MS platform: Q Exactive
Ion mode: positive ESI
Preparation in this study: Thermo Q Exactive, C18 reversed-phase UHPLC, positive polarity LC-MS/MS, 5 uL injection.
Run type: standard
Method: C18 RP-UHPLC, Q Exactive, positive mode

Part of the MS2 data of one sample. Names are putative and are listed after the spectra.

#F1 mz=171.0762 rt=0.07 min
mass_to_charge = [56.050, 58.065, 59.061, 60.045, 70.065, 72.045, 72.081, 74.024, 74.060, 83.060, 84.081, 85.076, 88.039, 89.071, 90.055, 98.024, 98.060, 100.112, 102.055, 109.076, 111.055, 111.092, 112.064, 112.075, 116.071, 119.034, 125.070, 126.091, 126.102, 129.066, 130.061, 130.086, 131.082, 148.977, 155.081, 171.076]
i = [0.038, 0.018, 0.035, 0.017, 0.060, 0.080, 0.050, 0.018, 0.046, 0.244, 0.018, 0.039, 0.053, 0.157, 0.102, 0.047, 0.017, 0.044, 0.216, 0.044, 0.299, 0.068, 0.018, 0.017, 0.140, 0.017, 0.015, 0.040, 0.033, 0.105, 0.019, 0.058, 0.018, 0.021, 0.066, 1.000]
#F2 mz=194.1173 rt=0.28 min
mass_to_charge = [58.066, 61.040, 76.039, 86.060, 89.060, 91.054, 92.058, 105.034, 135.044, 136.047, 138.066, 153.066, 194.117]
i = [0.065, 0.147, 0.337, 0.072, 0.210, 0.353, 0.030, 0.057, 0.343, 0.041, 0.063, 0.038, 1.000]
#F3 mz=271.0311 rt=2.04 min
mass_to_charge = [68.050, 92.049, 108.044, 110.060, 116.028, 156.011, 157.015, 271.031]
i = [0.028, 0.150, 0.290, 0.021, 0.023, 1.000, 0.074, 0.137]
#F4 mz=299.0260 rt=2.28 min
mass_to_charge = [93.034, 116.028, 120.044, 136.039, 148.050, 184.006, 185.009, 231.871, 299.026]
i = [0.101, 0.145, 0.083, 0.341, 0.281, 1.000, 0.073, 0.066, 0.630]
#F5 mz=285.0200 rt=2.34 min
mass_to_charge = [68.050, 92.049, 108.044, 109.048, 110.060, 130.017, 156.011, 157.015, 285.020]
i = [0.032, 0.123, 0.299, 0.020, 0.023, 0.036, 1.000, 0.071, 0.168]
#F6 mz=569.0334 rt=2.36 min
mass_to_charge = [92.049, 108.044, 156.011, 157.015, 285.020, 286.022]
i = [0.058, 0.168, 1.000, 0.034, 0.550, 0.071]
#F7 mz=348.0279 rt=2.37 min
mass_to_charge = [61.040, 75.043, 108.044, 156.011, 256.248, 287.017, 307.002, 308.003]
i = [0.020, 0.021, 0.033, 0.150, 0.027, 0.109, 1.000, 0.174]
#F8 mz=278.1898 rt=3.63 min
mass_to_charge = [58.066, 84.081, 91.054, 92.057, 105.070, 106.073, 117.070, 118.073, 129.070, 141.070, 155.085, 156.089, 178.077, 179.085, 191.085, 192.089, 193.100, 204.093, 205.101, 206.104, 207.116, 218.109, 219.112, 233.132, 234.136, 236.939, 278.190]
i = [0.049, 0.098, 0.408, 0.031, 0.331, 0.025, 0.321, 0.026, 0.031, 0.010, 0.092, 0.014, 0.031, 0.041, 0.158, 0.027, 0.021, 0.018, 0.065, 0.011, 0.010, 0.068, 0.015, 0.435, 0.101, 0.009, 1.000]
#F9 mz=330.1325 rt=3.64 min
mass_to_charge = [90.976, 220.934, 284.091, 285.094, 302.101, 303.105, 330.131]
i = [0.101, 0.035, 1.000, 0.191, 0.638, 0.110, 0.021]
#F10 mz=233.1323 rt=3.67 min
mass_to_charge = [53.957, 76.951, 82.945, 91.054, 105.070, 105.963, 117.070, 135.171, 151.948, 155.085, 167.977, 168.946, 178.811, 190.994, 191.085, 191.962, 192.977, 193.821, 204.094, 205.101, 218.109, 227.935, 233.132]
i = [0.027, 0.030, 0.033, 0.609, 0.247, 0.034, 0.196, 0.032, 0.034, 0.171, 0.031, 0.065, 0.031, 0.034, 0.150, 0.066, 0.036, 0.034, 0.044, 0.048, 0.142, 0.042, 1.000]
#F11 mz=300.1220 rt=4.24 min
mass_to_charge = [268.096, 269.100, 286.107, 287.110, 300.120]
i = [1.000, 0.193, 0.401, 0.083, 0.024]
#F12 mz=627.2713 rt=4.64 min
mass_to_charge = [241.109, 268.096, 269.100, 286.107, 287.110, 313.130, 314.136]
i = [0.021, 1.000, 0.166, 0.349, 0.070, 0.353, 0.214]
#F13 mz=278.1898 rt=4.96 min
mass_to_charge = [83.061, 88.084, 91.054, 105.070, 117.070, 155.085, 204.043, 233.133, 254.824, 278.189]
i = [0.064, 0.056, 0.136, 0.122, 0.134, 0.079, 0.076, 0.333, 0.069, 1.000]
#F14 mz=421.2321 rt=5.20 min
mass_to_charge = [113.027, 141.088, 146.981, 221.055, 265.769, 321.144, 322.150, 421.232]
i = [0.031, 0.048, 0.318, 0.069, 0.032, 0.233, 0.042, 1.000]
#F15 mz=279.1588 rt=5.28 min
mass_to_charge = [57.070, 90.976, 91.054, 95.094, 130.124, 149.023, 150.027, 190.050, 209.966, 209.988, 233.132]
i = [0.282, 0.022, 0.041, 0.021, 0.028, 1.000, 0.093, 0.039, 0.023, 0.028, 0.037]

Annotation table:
F1 (171.0762): The ion is C7H11N2O3+.
F2 (194.1173): The ion is C11H16NO2+.
F3 (271.0311): Fragments: 156.011 C6H6NO2S+, 116.028 C3H6N3S+, 110.060 C6H8NO+, 108.044 C6H6NO+, 92.049 C6H6N+. C9H10N4O2S2, seen as [M+H]+. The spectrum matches sulfamethizole, Cc1nnc(NS(=O)(=O)c2ccc(N)cc2)s1 (MSI level 2).
F4 (299.0260): Ion C10H11N4O3S2+, likely [M+H]+ of C10H10N4O3S2; structure open. Class: Benzene and substituted derivatives.
Ranked candidates for C10H10N4O3S2 [M+H]+: Cc1nnc(NS(=O)(=O)c2ccc(NC=O)cc2)s1 (in silico), p=0.22; other, p=0.78
F5 (285.0200): Fragment formulas: 156.011 C6H6NO2S+, 108.044 C6H6NO+, 92.049 C6H6N+. The ion is C10H10ClN4O2S+. Class: Benzene and substituted derivatives.
F6 (569.0334): The ion is C20H19Cl2N8O4S2+. Class: Benzene and substituted derivatives.
F7 (348.0279): The ion is best explained as C15H11FN3O2S2+.
F8 (278.1898): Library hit: Amitriptyline; C20H23N; [M+H]+; C1Cc2ccccc2C(=CCCN(C)C)c2ccccc21.
F9 (330.1325): Ion C18H20NO5+, likely [M+H]+ of C18H19NO5; structure open.
F10 (233.1323): The ion is C18H17+.
Ranked candidates: C=CC=C1c2ccccc2CCc2ccccc21 as [M+H]+, p=0.11; OCCC=C1c2ccccc2CCc2ccccc21 as [M+H-H2O]+, p=0.03; other, p=0.86
F11 (300.1220): Ion C17H18NO4+, likely [M+H]+ of C17H17NO4; structure open. Class: Coumarins and derivatives.
Ranked candidates for C17H17NO4 [M+H]+: COC(=O)c1cc2cc3c4c(c2oc1=O)CCCN4CCC3 (in silico), p=0.20; other, p=0.80
F12 (627.2713): The ion is C36H39N2O8+. Class: Coumarins and derivatives.
Ranked candidates for C18H19NO4 [2M+H]+: Coumarin 314, CCOC(=O)c1cc2cc3c4c(c2oc1=O)CCCN4CCC3, p=0.30; other, p=0.70
F13 (278.1898): Assigned ions: 233.133 C18H17+, 117.070 C9H9+, 105.070 C8H9+, 91.054 C7H7+. The ion is C20H24N+. Class: Dibenzocycloheptenes.
F14 (421.2321): Peaks explained: 321.144 C12H27NaO6P+, 146.981 C2H5NaO4P+. Ion C18H39NaO7P+, likely [M+Na]+ of C18H39O7P; structure open. Class: Organic phosphoric acids and derivatives.
Ranked candidates for C18H39O7P [M+Na]+: Tri(butoxyethyl)phosphate, CCCCOCCOP(=O)(OCCOCCCC)OCCOCCCC, p=0.17; other, p=0.83
F15 (279.1588): Ion C16H23O4+, likely [M+H]+ of C16H22O4; structure open. Class: Benzene and substituted derivatives.
Ranked candidates for C16H22O4 [M+H]+: Dibutyl phthalate, CCCCOC(=O)c1ccccc1C(=O)OCCCC, p=0.30; Diisobutyl phthalate, CC(C)COC(=O)c1ccccc1C(=O)OCC(C)C, p=0.11; other, p=0.59
